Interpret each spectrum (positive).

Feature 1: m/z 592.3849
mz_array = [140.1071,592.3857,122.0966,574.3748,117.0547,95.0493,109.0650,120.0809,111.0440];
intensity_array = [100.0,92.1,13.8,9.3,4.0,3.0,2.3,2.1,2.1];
annotation = ["C8H14NO+","C33H54NO8+ (precursor)","C8H12N+","C33H52NO7+","C5H9O3+","","","",""]
ID: Ion formula probably C33H54NO8+. (p = 0.84). It comes off at 6.0 min.

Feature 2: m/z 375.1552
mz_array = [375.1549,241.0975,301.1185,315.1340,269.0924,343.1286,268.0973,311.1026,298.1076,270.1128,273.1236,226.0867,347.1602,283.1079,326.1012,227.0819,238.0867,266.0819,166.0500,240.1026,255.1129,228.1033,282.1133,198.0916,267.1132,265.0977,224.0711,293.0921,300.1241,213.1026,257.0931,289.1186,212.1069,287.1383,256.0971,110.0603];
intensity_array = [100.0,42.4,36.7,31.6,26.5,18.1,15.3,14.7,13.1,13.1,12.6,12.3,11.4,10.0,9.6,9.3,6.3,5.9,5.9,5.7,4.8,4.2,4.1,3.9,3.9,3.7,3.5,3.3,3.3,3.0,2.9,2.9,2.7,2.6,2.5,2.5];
annotation = ["C19H23N2O6+ (precursor)","C14H13N2O2+","C16H17N2O4+","C17H19N2O4+","C15H13N2O3+","C18H19N2O5+","C16H14NO3+","C17H15N2O4+","C17H16NO4+","C16H16NO3+","C15H17N2O3+","C14H12NO2+","C18H23N2O5+","C16H15N2O3+","","C13H11N2O2+","C15H12NO2+","C16H12NO3+","C8H8NO3+","C15H14NO2+","C15H15N2O2+","","C17H16NO3+","C13H12NO+","C16H15N2O2+","C16H13N2O2+","C14H10NO2+","C17H13N2O3+","C17H18NO4+","C13H13N2O+","C14H13N2O3+","C15H17N2O4+","C14H14NO+","","C15H14NO3+","C6H8NO+"]
ID: Likely formula C19H22N2O6 ([M+H]+, ion C19H23N2O6+). (p = 0.92). It comes off at 6.3 min.

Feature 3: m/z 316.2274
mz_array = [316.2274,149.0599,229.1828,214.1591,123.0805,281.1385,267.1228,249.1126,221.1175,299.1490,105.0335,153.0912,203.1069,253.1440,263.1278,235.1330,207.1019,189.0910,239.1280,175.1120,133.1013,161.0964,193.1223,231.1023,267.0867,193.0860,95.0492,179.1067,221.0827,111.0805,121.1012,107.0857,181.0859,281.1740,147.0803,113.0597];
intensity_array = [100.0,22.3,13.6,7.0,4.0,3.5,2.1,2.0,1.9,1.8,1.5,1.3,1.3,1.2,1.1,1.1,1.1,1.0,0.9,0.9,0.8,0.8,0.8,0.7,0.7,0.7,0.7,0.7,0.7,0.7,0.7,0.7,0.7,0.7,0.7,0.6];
annotation = ["C20H30NO2+ (precursor)","C9H9O2+","C16H23N+•","C15H20N+","C8H11O+","","","","","","C7H5O+","C9H13O2+","C13H15O2+","","","","","C12H13O2+","","C12H15O+","","","","","","","","","","","","","","","",""]
ID: The ion is C20H30NO2+. (p = 0.96). It comes off at 6.4 min.

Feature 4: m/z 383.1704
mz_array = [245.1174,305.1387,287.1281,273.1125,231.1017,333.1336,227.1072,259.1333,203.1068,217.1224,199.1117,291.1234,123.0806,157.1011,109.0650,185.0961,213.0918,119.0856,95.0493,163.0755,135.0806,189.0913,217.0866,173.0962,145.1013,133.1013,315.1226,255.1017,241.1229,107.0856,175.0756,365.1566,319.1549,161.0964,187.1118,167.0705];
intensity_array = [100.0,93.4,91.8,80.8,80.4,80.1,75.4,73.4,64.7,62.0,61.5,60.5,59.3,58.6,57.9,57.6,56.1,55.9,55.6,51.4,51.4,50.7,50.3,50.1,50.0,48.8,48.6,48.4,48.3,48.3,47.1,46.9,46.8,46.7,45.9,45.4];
annotation = ["C15H17O3+","C17H21O5+","C17H19O4+","C16H17O4+","C14H15O3+","C18H21O6+","","C16H19O3+","C13H15O2+","C14H17O2+","C14H15O+","C16H19O5+","C8H11O+","C12H13+","C7H9O+","C13H13O+","","C9H11+","C6H7O+","C10H11O2+","C9H11O+","C12H13O2+","C13H13O3+","C12H13O+","C11H13+","C10H13+","C18H19O5+","C16H15O3+","C16H17O2+","C8H11+","C11H11O2+","","C18H23O5+","C11H13O+","C13H15O+","C9H11O3+"]
ID: The ion is C19H27O8+. (p = 1.00). It comes off at 6.7 min.

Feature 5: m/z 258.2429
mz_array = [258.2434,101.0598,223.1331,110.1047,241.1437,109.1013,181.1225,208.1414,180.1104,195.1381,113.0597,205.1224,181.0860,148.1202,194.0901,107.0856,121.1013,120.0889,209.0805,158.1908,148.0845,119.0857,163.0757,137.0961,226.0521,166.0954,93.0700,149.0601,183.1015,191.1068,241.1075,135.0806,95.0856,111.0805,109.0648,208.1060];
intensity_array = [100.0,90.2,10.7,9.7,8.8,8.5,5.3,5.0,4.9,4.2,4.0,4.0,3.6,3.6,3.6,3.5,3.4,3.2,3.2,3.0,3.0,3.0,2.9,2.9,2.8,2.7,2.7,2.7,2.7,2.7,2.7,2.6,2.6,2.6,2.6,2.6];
annotation = ["C15H32NO2+ (precursor)","C5H9O2+","","","","C8H13+","","","","","C6H9O2+","","","","","","","","","","","","","","","","","","","","","","","","",""]
ID: The ion is C15H32NO2+. (p = 0.90). It comes off at 6.9 min.

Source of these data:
Acquired on: Q Exactive
Study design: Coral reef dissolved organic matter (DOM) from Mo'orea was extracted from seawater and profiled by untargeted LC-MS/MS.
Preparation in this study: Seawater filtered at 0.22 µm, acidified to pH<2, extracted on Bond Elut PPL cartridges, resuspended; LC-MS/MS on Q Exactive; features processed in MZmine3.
Sample: run type: standard; method: Q Exactive LC-MS/MS, PPL extract
Project: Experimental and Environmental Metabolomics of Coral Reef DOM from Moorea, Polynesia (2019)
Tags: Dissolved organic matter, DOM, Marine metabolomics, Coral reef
